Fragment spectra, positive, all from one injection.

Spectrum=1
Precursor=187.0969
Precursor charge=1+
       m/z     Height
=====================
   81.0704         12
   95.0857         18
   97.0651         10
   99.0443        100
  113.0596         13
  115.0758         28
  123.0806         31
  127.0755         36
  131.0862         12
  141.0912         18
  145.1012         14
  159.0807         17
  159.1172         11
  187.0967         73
The ion is C9H15O4+. Estimated probability 0.99. Eluted at 2.4 min.
Assigned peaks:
- 187.0967: C9H15O4+ precursor
- 141.0912: C8H13O2+ (loss of CH2O2)
- 127.0755: C7H11O2+ (loss of C2H4O2)
- 115.0758: C6H11O2+ (loss of C3H4O2)
- 113.0596: C6H9O2+ (loss of C3H6O2)
- 99.0443: C5H7O2+ (loss of C4H8O2)
- 97.0651: C6H9O+ (loss of C3H6O3)
- 95.0857: C7H11+ (loss of C2H4O4)
- 81.0704: C6H9+ (loss of C3H6O4)

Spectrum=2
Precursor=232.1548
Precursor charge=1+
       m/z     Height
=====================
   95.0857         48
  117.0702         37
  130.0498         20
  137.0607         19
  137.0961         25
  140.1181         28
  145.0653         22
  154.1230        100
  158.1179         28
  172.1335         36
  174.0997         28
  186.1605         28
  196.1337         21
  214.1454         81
The ion is C11H22NO4+. Estimated probability 0.99. Eluted at 2.4 min.
Assigned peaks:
- 196.1337: C11H18NO2+ (loss of 2 H2O)
- 172.1335: C9H18NO2+ (loss of C2H4O2)
- 158.1179: C8H16NO2+ (loss of C3H6O2)
- 154.1230: C9H16NO+ (loss of C2H6O3)
- 137.0961: C9H13O+ (loss of C2H9NO3)
- 137.0607: C8H9O2+ (loss of C3H13NO2)
- 130.0498: C5H8NO3+ (loss of C6H14O)
- 117.0702: C9H9+ (loss of C2H13NO4)
- 95.0857: C7H11+ (loss of C4H11NO4)

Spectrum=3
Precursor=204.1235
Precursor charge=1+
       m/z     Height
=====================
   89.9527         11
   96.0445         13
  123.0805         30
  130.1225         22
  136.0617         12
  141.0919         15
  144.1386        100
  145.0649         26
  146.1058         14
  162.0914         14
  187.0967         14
The ion is C9H18NO4+. Estimated probability 1.00. Eluted at 2.4 min.
Assigned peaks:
- 187.0967: C9H15O4+ (loss of NH3)
- 141.0919: C8H13O2+ (loss of CH5NO2)

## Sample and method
Species named by the depositors: Homo sapiens
MS platform: Q Exactive
Study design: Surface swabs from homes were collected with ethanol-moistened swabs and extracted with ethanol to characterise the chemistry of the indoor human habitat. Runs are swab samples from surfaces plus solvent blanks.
Extract: ethanol
Material: surface swab
Setting: house
Data set: Homechem LCMS data
Keywords: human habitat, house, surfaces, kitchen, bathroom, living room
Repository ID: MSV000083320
